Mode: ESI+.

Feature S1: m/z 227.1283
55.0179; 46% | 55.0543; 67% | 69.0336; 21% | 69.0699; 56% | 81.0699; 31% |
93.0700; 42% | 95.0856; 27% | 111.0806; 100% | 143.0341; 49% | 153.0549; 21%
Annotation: Ion formula C12H19O4+; adduct and structure open. Estimated probability 1.00. Retention time: 5.7 min.
Fragment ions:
- 153.0549 C8H9O3+ (C4H10O lost)
- 143.0341 C6H7O4+ (C6H12 lost)
- 111.0806 C7H11O+ (C5H8O3 lost)
- 95.0856 C7H11+ (C5H8O4 lost)
- 93.0700 C7H9+ (C5H10O4 lost)
- 81.0699 C6H9+ (C6H10O4 lost)
- 69.0699 C5H9+ (C7H10O4 lost)
- 69.0336 C4H5O+ (C8H14O3 lost)
- 55.0543 C4H7+ (C8H12O4 lost)
- 55.0179 C3H3O+ (C9H16O3 lost)

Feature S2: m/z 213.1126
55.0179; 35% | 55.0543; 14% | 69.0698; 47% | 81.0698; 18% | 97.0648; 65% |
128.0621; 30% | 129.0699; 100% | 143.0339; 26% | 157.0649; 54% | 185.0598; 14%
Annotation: Ion formula C11H17O4+; adduct and structure open. Estimated probability 0.99. Retention time: 5.7 min.
Fragment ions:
- 143.0339 C6H7O4+ (C5H10 lost)
- 129.0699 C10H9+ (CH8O4 lost)
- 128.0621 C10H8+•
- 97.0648 C6H9O+ (C5H8O3 lost)
- 81.0698 C6H9+ (C5H8O4 lost)
- 69.0698 C5H9+ (C6H8O4 lost)
- 55.0543 C4H7+ (C7H10O4 lost)
- 55.0179 C3H3O+ (C8H14O3 lost)

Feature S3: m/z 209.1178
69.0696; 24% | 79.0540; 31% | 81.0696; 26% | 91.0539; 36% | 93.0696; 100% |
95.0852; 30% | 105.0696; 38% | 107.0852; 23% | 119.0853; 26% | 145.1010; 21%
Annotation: Ion formula C12H17O3+; adduct and structure open. Estimated probability 0.99. Retention time: 5.8 min.
Fragment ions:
- 145.1010 C11H13+ (CH2O2 + H2O lost)
- 119.0853 C9H11+ (C3H6O3 lost)
- 107.0852 C8H11+ (C4H6O3 lost)
- 105.0696 C8H9+ (C4H8O3 lost)
- 95.0852 C7H11+ (C5H6O3 lost)
- 93.0696 C7H9+ (C5H8O3 lost)
- 91.0539 C7H7+ (C5H10O3 lost)
- 81.0696 C6H9+ (C6H8O3 lost)
- 79.0540 C6H7+ (C6H10O3 lost)
- 69.0696 C5H9+ (C7H8O3 lost)

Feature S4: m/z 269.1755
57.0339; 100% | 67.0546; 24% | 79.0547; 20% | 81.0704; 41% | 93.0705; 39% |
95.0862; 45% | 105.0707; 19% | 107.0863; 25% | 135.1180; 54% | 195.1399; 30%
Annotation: Ion formula C15H25O4+; adduct and structure open. Estimated probability 1.00. Retention time: 5.8 min.
Fragment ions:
- 107.0863 C8H11+ (C7H14O4 lost)
- 105.0707 C8H9+ (C7H16O4 lost)
- 95.0862 C7H11+ (C8H14O4 lost)
- 93.0705 C7H9+ (C8H16O4 lost)
- 81.0704 C6H9+ (C9H16O4 lost)
- 79.0547 C6H7+ (C9H18O4 lost)
- 67.0546 C5H7+
- 57.0339 C3H5O+

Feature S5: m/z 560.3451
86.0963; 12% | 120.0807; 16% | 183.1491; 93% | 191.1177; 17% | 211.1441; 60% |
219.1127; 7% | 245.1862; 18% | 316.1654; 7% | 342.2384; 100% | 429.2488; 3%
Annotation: C29H46N5O6+; most likely C29H45N5O6 as [M+H]+. No structure assigned. Class: Polypeptides. Estimated probability 1.00. Retention time: 5.8 min.
Fragment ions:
- 342.2384 C17H32N3O4+
- 316.1654 C17H22N3O3+
- 245.1862 C12H25N2O3+
- 219.1127 C12H15N2O2+
- 211.1441 C11H19N2O2+
- 191.1177 C11H15N2O+
- 183.1491 C10H19N2O+
- 120.0807 C8H10N+
- 86.0963 C5H12N+

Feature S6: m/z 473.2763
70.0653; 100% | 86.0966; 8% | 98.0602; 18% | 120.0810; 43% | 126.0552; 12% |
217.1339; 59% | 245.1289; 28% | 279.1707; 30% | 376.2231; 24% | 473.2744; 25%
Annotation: C25H37N4O5+; most likely C25H36N4O5 as [M+H]+. No structure assigned. Class: Polypeptides. Estimated probability 1.00. Retention time: 5.8 min.
Fragment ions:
- 473.2744 C25H37N4O5+ (precursor)
- 376.2231 C20H30N3O4+ (C5H7NO lost)
- 279.1707 C15H23N2O3+ (C10H14N2O2 lost)
- 245.1289 C14H17N2O2+
- 217.1339 C13H17N2O+
- 126.0552 C6H8NO2+
- 120.0810 C8H10N+
- 98.0602 C5H8NO+
- 86.0966 C5H12N+
- 70.0653 C4H8N+
Candidates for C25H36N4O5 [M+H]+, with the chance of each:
- CC(C)CC(NC(=O)C(Cc1ccccc1)NC(=O)C1CCCN1C(=O)C1CCCN1)C(=O)O (in silico) 16%
- CCC(C)C(NC(=O)C(Cc1ccccc1)NC(=O)C1CCCN1C(=O)C1CCCN1)C(=O)O (in silico) 7%
- none of these 77%

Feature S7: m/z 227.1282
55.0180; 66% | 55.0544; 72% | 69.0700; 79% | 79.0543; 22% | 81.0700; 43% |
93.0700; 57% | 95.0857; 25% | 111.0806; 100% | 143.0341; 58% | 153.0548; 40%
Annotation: Ion formula C12H19O4+; adduct and structure open. Estimated probability 1.00. Retention time: 5.8 min.
Fragment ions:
- 153.0548 C8H9O3+ (C4H10O lost)
- 143.0341 C6H7O4+ (C6H12 lost)
- 111.0806 C7H11O+ (C5H8O3 lost)
- 95.0857 C7H11+ (C5H8O4 lost)
- 93.0700 C7H9+ (C5H10O4 lost)
- 81.0700 C6H9+ (C6H10O4 lost)
- 79.0543 C6H7+ (C6H12O4 lost)
- 69.0700 C5H9+ (C7H10O4 lost)
- 55.0544 C4H7+ (C8H12O4 lost)
- 55.0180 C3H3O+ (C9H16O3 lost)

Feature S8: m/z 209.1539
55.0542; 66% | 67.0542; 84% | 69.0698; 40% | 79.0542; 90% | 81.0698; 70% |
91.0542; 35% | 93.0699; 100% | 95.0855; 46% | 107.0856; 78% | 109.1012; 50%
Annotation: Ion formula C13H21O2+; adduct and structure open. Estimated probability 1.00. Retention time: 5.9 min.
Fragment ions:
- 109.1012 C8H13+ (C5H8O2 lost)
- 107.0856 C8H11+ (C5H10O2 lost)
- 95.0855 C7H11+ (C6H10O2 lost)
- 93.0699 C7H9+ (C6H12O2 lost)
- 91.0542 C7H7+ (C6H14O2 lost)
- 81.0698 C6H9+ (C7H12O2 lost)
- 79.0542 C6H7+ (C7H14O2 lost)
- 69.0698 C5H9+ (C8H12O2 lost)
- 67.0542 C5H7+ (C8H14O2 lost)
- 55.0542 C4H7+ (C9H14O2 lost)

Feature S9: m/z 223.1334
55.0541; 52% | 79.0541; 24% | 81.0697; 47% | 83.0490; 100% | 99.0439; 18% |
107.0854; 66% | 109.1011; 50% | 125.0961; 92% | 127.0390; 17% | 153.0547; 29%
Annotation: Ion formula C13H19O3+; adduct and structure open. Estimated probability 0.99. Retention time: 5.9 min.
Fragment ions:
- 153.0547 C8H9O3+ (C5H10 lost)
- 127.0390 C6H7O3+ (C7H12 lost)
- 125.0961 C8H13O+ (C5H6O2 lost)
- 109.1011 C8H13+ (C5H6O3 lost)
- 107.0854 C8H11+ (C5H8O3 lost)
- 99.0439 C5H7O2+ (C8H12O lost)
- 83.0490 C5H7O+ (C8H12O2 lost)
- 81.0697 C6H9+ (C7H10O3 lost)
- 79.0541 C6H7+ (C7H12O3 lost)
- 55.0541 C4H7+ (C9H12O3 lost)

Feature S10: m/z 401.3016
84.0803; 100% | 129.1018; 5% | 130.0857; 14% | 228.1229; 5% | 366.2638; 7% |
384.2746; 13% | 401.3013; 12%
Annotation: Ion formula C21H41N2O5+; adduct and structure open. Class: Carboxylic acids and derivatives. Estimated probability 0.98. Retention time: 5.9 min.
Fragment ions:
- 401.3013 C21H41N2O5+ (precursor)
- 384.2746 C21H38NO5+ (NH3 lost)
- 366.2638 C21H36NO4+ (H2O + NH3 lost)
- 228.1229 C11H18NO4+ (C10H23NO lost)
- 130.0857 C6H12NO2+
- 129.1018 C6H13N2O+
- 84.0803 C5H10N+

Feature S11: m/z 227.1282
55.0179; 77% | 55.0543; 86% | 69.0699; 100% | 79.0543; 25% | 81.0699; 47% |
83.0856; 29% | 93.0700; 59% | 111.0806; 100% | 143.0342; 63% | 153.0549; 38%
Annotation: Ion formula C12H19O4+; adduct and structure open. Estimated probability 1.00. Retention time: 6.0 min.
Fragment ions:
- 153.0549 C8H9O3+ (C4H10O lost)
- 143.0342 C6H7O4+ (C6H12 lost)
- 111.0806 C7H11O+ (C5H8O3 lost)
- 93.0700 C7H9+ (C5H10O4 lost)
- 83.0856 C6H11+ (C6H8O4 lost)
- 81.0699 C6H9+ (C6H10O4 lost)
- 79.0543 C6H7+ (C6H12O4 lost)
- 69.0699 C5H9+ (C7H10O4 lost)
- 55.0543 C4H7+ (C8H12O4 lost)
- 55.0179 C3H3O+ (C9H16O3 lost)

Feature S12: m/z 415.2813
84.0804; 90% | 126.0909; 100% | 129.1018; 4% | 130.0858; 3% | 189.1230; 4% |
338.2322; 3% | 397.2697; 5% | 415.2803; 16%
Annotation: C21H39N2O6+ fits the precursor and fragments; [M+H]+ of C21H38N2O6. Structure not assigned. Retention time: 6.0 min.
Fragment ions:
- 415.2803 C21H39N2O6+ (precursor)
- 397.2697 C21H37N2O5+ (H2O lost)
- 129.1018 C6H13N2O+
- 126.0909 C7H12NO+
- 84.0804 C5H10N+

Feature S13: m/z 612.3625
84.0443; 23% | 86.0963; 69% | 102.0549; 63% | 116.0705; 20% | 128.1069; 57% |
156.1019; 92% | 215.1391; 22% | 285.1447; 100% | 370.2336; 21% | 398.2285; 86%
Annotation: C29H50N5O9+; most likely C29H49N5O9 as [M+H]+. No structure assigned. Class: Carboxylic acids and derivatives. Estimated probability 0.99. Retention time: 6.0 min.
Fragment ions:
- 398.2285 C19H32N3O6+
- 370.2336 C18H32N3O5+
- 285.1447 C13H21N2O5+
- 215.1391 C10H19N2O3+
- 156.1019 C8H14NO2+
- 128.1069 C7H14NO+
- 116.0705 C5H10NO2+
- 102.0549 C4H8NO2+
- 86.0963 C5H12N+
- 84.0443 C4H6NO+

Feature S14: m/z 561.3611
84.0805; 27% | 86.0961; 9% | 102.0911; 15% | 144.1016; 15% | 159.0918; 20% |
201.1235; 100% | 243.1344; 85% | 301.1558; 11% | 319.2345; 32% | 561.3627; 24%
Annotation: deferoxamine, C25H48N6O8, [M+H]+, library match (level 2). SMILES CC(=O)N(O)CCCCCNC(=O)CCC(=O)N(O)CCCCCNC(=O)CCC(=O)N(O)CCCCCN Isomers are not excluded. Retention time: 6.1 min.
Fragment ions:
- 561.3627 C25H49N6O8+ (precursor)
- 319.2345 C14H31N4O4+ (*N(O)CCCCCNC(=O)CCC(=O)N(O)CCCCCN)
- 201.1235 C9H17N2O3+
- 144.1016 C7H14NO2+ (*CCCCCN(O)C(C)=O)
- 102.0911 C5H12NO+
- 86.0961 C5H12N+ (*CCCCCN)
- 84.0805 C5H10N+

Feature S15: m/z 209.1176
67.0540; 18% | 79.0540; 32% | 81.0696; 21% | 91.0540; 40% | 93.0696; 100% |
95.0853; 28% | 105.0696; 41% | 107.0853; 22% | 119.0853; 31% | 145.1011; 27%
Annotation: Ion formula C12H17O3+; adduct and structure open. Estimated probability 0.99. Retention time: 6.1 min.
Fragment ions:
- 145.1011 C11H13+ (CH2O2 + H2O lost)
- 119.0853 C9H11+ (C3H6O3 lost)
- 107.0853 C8H11+ (C4H6O3 lost)
- 105.0696 C8H9+ (C4H8O3 lost)
- 95.0853 C7H11+ (C5H6O3 lost)
- 93.0696 C7H9+ (C5H8O3 lost)
- 91.0540 C7H7+ (C5H10O3 lost)
- 81.0696 C6H9+ (C6H8O3 lost)
- 79.0540 C6H7+ (C6H10O3 lost)
- 67.0540 C5H7+ (C7H10O3 lost)

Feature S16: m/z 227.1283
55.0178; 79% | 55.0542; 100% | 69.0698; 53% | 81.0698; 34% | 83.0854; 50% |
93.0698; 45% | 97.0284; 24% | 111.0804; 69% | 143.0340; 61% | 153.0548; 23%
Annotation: Ion formula C12H19O4+; adduct and structure open. Estimated probability 1.00. Retention time: 6.1 min.
Fragment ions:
- 153.0548 C8H9O3+ (C4H10O lost)
- 143.0340 C6H7O4+ (C6H12 lost)
- 111.0804 C7H11O+ (C5H8O3 lost)
- 97.0284 C5H5O2+ (C7H14O2 lost)
- 93.0698 C7H9+ (C5H10O4 lost)
- 83.0854 C6H11+ (C6H8O4 lost)
- 81.0698 C6H9+ (C6H10O4 lost)
- 69.0698 C5H9+ (C7H10O4 lost)
- 55.0542 C4H7+ (C8H12O4 lost)
- 55.0178 C3H3O+ (C9H16O3 lost)

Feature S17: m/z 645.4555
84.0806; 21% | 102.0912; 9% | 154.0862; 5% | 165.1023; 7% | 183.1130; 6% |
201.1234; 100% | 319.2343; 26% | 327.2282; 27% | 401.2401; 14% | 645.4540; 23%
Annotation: Level 3: related to the [M+H]+ ion of deferoxamine, CC(=O)N(O)CCCCCNC(=O)CCC(=O)N(O)CCCCCNC(=O)CCC(=O)N(O)CCCCCN, with +C6H12 (+84.0939 Da). Ion C31H61N6O8+, neutral C31H60N6O8. The link is tentative. Retention time: 6.1 min.
Fragment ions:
- 645.4540 C31H61N6O8+ (precursor)
- 401.2401 C18H33N4O6+
- 319.2343 C14H31N4O4+
- 201.1234 C9H17N2O3+
- 183.1130 C9H15N2O2+
- 165.1023 C9H13N2O+
- 154.0862 C8H12NO2+
- 102.0912 C5H12NO+

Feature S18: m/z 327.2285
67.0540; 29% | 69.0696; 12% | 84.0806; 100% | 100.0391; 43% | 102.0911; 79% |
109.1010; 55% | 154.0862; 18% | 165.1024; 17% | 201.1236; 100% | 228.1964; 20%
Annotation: Ion formula C17H31N2O4+; adduct and structure open. Estimated probability 0.99. Retention time: 6.2 min.
Fragment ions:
- 228.1964 C13H26NO2+ (C4H5NO2 lost)
- 201.1236 C9H17N2O3+ (C8H14O lost)
- 165.1024 C9H13N2O+ (C8H18O3 lost)
- 154.0862 C8H12NO2+ (C9H19NO2 lost)
- 109.1010 C8H13+
- 102.0911 C5H12NO+
- 100.0391 C4H6NO2+
- 84.0806 C5H10N+
- 69.0696 C5H9+
- 67.0540 C5H7+

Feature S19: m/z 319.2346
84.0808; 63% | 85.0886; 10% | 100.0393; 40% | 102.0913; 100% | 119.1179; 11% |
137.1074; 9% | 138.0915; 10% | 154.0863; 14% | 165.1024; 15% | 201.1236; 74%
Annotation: C14H31N4O4+; most likely C14H30N4O4 as [M+H]+. No structure assigned. Estimated probability 0.93. Retention time: 6.2 min.
Fragment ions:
- 201.1236 C9H17N2O3+ (C5H14N2O lost)
- 165.1024 C9H13N2O+ (C5H18N2O3 lost)
- 154.0863 C8H12NO2+ (C6H19N3O2 lost)
- 138.0915 C8H12NO+ (C6H19N3O3 lost)
- 137.1074 C8H13N2+ (C6H18N2O4 lost)
- 119.1179 C5H15N2O+
- 102.0913 C5H12NO+
- 100.0393 C4H6NO2+
- 84.0808 C5H10N+
Candidates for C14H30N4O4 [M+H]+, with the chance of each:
- NCCCCCN(O)C(=O)CCC(=O)NCCCCCNO (in silico) 17%
- NCCCCCN(O)C(=O)CCC(=O)N(O)CCCCCN (in silico) 4%
- none of these 79%

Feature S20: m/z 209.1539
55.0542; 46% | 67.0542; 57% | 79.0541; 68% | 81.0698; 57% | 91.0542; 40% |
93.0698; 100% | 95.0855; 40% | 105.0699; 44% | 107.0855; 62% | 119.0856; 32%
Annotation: Ion formula C13H21O2+; adduct and structure open. Estimated probability 1.00. Retention time: 6.3 min.
Fragment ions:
- 119.0856 C9H11+ (C4H10O2 lost)
- 107.0855 C8H11+ (C5H10O2 lost)
- 105.0699 C8H9+ (C5H12O2 lost)
- 95.0855 C7H11+ (C6H10O2 lost)
- 93.0698 C7H9+ (C6H12O2 lost)
- 91.0542 C7H7+ (C6H14O2 lost)
- 81.0698 C6H9+ (C7H12O2 lost)
- 79.0541 C6H7+ (C7H14O2 lost)
- 67.0542 C5H7+ (C8H14O2 lost)
- 55.0542 C4H7+ (C9H14O2 lost)

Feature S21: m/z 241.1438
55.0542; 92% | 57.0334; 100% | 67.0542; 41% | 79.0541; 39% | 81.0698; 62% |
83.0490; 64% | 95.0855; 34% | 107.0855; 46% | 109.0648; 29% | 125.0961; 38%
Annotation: C13H21O4+; most likely C13H20O4 as [M+H]+. No structure assigned. Estimated probability 0.94. Retention time: 6.3 min.
Fragment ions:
- 125.0961 C8H13O+ (C5H8O3 lost)
- 109.0648 C7H9O+ (C6H12O3 lost)
- 107.0855 C8H11+ (C5H10O4 lost)
- 95.0855 C7H11+ (C6H10O4 lost)
- 83.0490 C5H7O+ (C8H14O3 lost)
- 81.0698 C6H9+ (C7H12O4 lost)
- 79.0541 C6H7+ (C7H14O4 lost)
- 67.0542 C5H7+ (C8H14O4 lost)
- 57.0334 C3H5O+ (C10H16O3 lost)
- 55.0542 C4H7+ (C9H14O4 lost)

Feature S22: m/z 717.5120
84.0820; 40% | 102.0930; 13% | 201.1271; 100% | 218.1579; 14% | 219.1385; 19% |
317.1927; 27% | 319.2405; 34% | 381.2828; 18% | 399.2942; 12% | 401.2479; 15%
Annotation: Not annotated. Retention time: 6.4 min.

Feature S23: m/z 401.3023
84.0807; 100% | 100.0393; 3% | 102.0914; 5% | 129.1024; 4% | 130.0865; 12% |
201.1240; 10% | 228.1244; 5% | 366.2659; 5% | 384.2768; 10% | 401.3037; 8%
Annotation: C21H41N2O5+; most likely C21H40N2O5 as [M+H]+. No structure assigned. Class: Carboxylic acids and derivatives. Estimated probability 0.92. Retention time: 6.4 min.
Fragment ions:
- 401.3037 C21H41N2O5+ (precursor)
- 201.1240 C9H17N2O3+
- 130.0865 C6H12NO2+
- 129.1024 C6H13N2O+
- 102.0914 C5H12NO+
- 84.0807 C5H10N+
Candidates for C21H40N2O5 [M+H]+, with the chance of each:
- NCCCCC(NC(=O)CCCCCCCCCCCCCC(=O)O)C(=O)O (in silico) 13%
- CCCCCCCCCCCC(=O)OCCC(=O)NC(CCCCN)C(=O)O (in silico) 3%
- none of these 84%

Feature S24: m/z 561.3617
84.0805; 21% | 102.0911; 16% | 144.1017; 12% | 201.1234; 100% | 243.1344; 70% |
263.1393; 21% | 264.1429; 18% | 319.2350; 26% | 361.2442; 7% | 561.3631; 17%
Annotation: Level 2: deferoxamine | C25H48N6O8 | [M+H]+ | CC(=O)N(O)CCCCCNC(=O)CCC(=O)N(O)CCCCCNC(=O)CCC(=O)N(O)CCCCCN. Retention time: 6.4 min.
Fragment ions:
- 561.3631 C25H49N6O8+ (precursor)
- 361.2442 C16H33N4O5+
- 319.2350 C14H31N4O4+ (*N(O)CCCCCNC(=O)CCC(=O)N(O)CCCCCN)
- 201.1234 C9H17N2O3+
- 144.1017 C7H14NO2+ (*CCCCCN(O)C(C)=O)
- 102.0911 C5H12NO+
- 84.0805 C5H10N+

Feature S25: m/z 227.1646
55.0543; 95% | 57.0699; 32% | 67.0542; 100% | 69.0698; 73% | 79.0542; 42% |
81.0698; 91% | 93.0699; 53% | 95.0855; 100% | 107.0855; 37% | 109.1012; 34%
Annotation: C13H23O3+; most likely C13H22O3 as [M+H]+. No structure assigned. Estimated probability 0.86. Retention time: 6.4 min.
Fragment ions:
- 109.1012 C8H13+ (C5H10O3 lost)
- 107.0855 C8H11+ (C5H12O3 lost)
- 95.0855 C7H11+ (C6H12O3 lost)
- 93.0699 C7H9+ (C6H14O3 lost)
- 81.0698 C6H9+ (C7H14O3 lost)
- 79.0542 C6H7+ (C7H16O3 lost)
- 69.0698 C5H9+ (C8H14O3 lost)
- 67.0542 C5H7+ (C8H16O3 lost)
- 57.0699 C4H9+ (C9H14O3 lost)
- 55.0543 C4H7+ (C9H16O3 lost)

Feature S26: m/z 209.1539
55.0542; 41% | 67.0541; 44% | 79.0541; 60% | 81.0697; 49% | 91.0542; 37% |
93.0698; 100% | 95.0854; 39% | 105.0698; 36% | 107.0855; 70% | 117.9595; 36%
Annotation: Ion formula C13H21O2+; adduct and structure open. Estimated probability 1.00. Retention time: 6.4 min.
Fragment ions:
- 107.0855 C8H11+ (C5H10O2 lost)
- 105.0698 C8H9+ (C5H12O2 lost)
- 95.0854 C7H11+ (C6H10O2 lost)
- 93.0698 C7H9+ (C6H12O2 lost)
- 91.0542 C7H7+ (C6H14O2 lost)
- 81.0697 C6H9+ (C7H12O2 lost)
- 79.0541 C6H7+ (C7H14O2 lost)
- 67.0541 C5H7+ (C8H14O2 lost)
- 55.0542 C4H7+ (C9H14O2 lost)

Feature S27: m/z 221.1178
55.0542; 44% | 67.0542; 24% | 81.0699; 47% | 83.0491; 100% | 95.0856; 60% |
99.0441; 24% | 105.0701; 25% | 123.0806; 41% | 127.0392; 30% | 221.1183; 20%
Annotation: Ion formula C13H17O3+; adduct and structure open. Estimated probability 1.00. Retention time: 6.4 min.
Fragment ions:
- 221.1183 C13H17O3+ (precursor)
- 127.0392 C6H7O3+ (C7H10 lost)
- 123.0806 C8H11O+ (C5H6O2 lost)
- 105.0701 C8H9+ (C5H8O3 lost)
- 99.0441 C5H7O2+ (C8H10O lost)
- 95.0856 C7H11+ (C6H6O3 lost)
- 83.0491 C5H7O+ (C8H10O2 lost)
- 81.0699 C6H9+ (C7H8O3 lost)
- 67.0542 C5H7+ (C8H10O3 lost)
- 55.0542 C4H7+ (C9H10O3 lost)

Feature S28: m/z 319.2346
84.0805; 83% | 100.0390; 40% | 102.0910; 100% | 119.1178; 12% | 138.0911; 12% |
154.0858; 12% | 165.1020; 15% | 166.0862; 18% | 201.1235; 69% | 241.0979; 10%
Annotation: C14H31N4O4+; most likely C14H30N4O4 as [M+H]+. No structure assigned. Estimated probability 0.92. Retention time: 6.4 min.
Fragment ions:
- 201.1235 C9H17N2O3+ (C5H14N2O lost)
- 166.0862 C9H12NO2+ (C5H19N3O2 lost)
- 165.1020 C9H13N2O+ (C5H18N2O3 lost)
- 154.0858 C8H12NO2+ (C6H19N3O2 lost)
- 138.0911 C8H12NO+ (C6H19N3O3 lost)
- 119.1178 C5H15N2O+
- 102.0910 C5H12NO+
- 100.0390 C4H6NO2+
- 84.0805 C5H10N+
Candidates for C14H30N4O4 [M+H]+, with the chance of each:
- NCCCCCN(O)C(=O)CCC(=O)NCCCCCNO (in silico) 17%
- NCCCCCN(O)C(=O)CCC(=O)N(O)CCCCCN (in silico) 4%
- none of these 79%

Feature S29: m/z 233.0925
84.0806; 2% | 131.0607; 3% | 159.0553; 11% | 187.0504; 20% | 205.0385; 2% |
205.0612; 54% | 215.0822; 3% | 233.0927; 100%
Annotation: C12H12N2O3, seen as [M+H]+. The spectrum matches nalidixic acid, c1cc(C)nc2c1c(=O)c(C(=O)O)cn2CC (MSI level 2). Compound class: Organoheterocyclic compounds / Diazanaphthalenes. Retention time: 6.4 min.
Fragment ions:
- 233.0927 C12H13N2O3+ (precursor)
- 215.0822 C12H11N2O2+ (H2O lost)
- 205.0612 C10H9N2O3+ (C2H4 lost)
- 187.0504 C10H7N2O2+ (C2H6O lost)
- 159.0553 C9H7N2O+ (C3H6O2 lost)
- 131.0607 C8H7N2+ (C4H6O3 lost)

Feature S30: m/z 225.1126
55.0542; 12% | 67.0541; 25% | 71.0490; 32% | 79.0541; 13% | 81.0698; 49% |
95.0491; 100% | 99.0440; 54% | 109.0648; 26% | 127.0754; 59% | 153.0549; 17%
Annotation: Ion formula C12H17O4+; adduct and structure open. Estimated probability 1.00. Retention time: 6.4 min.
Fragment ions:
- 153.0549 C8H9O3+ (C4H8O lost)
- 127.0754 C7H11O2+ (C5H6O2 lost)
- 109.0648 C7H9O+ (C5H8O3 lost)
- 99.0440 C5H7O2+ (C7H10O2 lost)
- 95.0491 C6H7O+ (C6H10O3 lost)
- 81.0698 C6H9+ (C6H8O4 lost)
- 79.0541 C6H7+ (C6H10O4 lost)
- 71.0490 C4H7O+ (C8H10O3 lost)
- 67.0541 C5H7+ (C7H10O4 lost)
- 55.0542 C4H7+ (C8H10O4 lost)

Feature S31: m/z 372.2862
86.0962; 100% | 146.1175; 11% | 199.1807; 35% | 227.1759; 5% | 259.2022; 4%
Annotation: C19H38N3O4+; most likely C19H37N3O4 as [M+H]+. No structure assigned. Estimated probability 0.99. Retention time: 6.4 min.
Fragment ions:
- 259.2022 C13H27N2O3+ (C6H11NO lost)
- 227.1759 C12H23N2O2+ (C7H15NO2 lost)
- 199.1807 C11H23N2O+ (C8H15NO3 lost)
- 146.1175 C7H16NO2+
- 86.0962 C5H12N+

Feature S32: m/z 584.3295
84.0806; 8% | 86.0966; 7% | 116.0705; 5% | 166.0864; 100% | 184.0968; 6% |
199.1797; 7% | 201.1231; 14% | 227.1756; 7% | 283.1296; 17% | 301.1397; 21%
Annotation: Ion formula C27H46N5O9+; adduct and structure open. Estimated probability 0.97. Retention time: 6.4 min.
Fragment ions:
- 301.1397 C13H21N2O6+
- 283.1296 C13H19N2O5+
- 227.1756 C12H23N2O2+
- 201.1231 C9H17N2O3+
- 199.1797 C11H23N2O+
- 184.0968 C9H14NO3+
- 166.0864 C9H12NO2+
- 116.0705 C5H10NO2+
- 86.0966 C5H12N+
- 84.0806 C5H10N+

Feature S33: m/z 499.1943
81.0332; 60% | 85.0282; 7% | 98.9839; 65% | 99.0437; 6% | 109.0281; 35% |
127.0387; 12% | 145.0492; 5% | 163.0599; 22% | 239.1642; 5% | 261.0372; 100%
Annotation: Unknown. Retention time: 6.5 min.

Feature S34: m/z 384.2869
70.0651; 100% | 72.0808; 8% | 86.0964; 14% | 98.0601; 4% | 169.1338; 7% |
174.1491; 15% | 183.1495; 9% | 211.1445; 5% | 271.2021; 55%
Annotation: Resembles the [M+H]+ spectrum of diprotin A (CCC(C)C(N)C(=O)N1CCCC1C(=O)NC(C(=O)O)C(C)CC, m/z 342.2387); the precursor differs by +C3H6. Likely C20H37N3O4, observed as [M+H]+. Retention time: 6.5 min.
Fragment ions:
- 271.2021 C14H27N2O3+ (C6H11NO lost)
- 211.1445 C11H19N2O2+ (C9H19NO2 lost)
- 183.1495 C10H19N2O+
- 174.1491 C9H20NO2+
- 98.0601 C5H8NO+
- 86.0964 C5H12N+
- 70.0651 C4H8N+

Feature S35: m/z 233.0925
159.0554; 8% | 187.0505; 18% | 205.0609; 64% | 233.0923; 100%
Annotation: Putatively nalidixic acid (C12H12N2O3, [M+H]+): CCn1cc(C(=O)O)c(=O)c2ccc(C)nc21. Compound class: Diazanaphthalenes. Retention time: 6.5 min.
Fragment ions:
- 233.0923 C12H13N2O3+ (precursor)
- 205.0609 C10H9N2O3+ (C2H4 lost)
- 187.0505 C10H7N2O2+ (C2H6O lost)
- 159.0554 C9H7N2O+ (C3H6O2 lost)

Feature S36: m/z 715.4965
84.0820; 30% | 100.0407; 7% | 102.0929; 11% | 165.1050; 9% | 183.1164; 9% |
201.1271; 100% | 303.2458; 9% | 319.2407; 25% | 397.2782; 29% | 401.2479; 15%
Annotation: Not annotated. Retention time: 6.5 min.

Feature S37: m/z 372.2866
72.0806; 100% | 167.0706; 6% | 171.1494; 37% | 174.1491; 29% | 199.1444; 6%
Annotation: C19H38N3O4+; most likely C19H37N3O4 as [M+H]+. No structure assigned. Estimated probability 0.96. Retention time: 6.5 min.
Fragment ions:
- 199.1444 C10H19N2O2+ (C9H19NO2 lost)
- 174.1491 C9H20NO2+ (C10H18N2O2 lost)
- 171.1494 C9H19N2O+
- 167.0706 C9H11O3+
- 72.0806 C4H10N+

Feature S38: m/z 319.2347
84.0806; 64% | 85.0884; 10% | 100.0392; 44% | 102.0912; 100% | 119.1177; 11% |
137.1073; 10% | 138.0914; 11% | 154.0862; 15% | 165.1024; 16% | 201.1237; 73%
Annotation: C14H31N4O4+; most likely C14H30N4O4 as [M+H]+. No structure assigned. Estimated probability 0.93. Retention time: 6.6 min.
Fragment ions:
- 201.1237 C9H17N2O3+ (C5H14N2O lost)
- 165.1024 C9H13N2O+ (C5H18N2O3 lost)
- 154.0862 C8H12NO2+ (C6H19N3O2 lost)
- 138.0914 C8H12NO+ (C6H19N3O3 lost)
- 137.1073 C8H13N2+ (C6H18N2O4 lost)
- 119.1177 C5H15N2O+
- 102.0912 C5H12NO+
- 100.0392 C4H6NO2+
- 84.0806 C5H10N+
Candidates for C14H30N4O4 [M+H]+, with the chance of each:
- NCCCCCN(O)C(=O)CCC(=O)NCCCCCNO (in silico) 17%
- NCCCCCN(O)C(=O)CCC(=O)N(O)CCCCCN (in silico) 4%
- none of these 79%

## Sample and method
Sample origin: Streptomyces coelicolor
Instrument: Orbitrap ID-X
Study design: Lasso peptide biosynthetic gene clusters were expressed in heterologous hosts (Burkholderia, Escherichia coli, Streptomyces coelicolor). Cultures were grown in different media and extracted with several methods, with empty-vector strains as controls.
Sample: extract: butanol; method: Orbitrap ID-X LC-MS/MS
Title: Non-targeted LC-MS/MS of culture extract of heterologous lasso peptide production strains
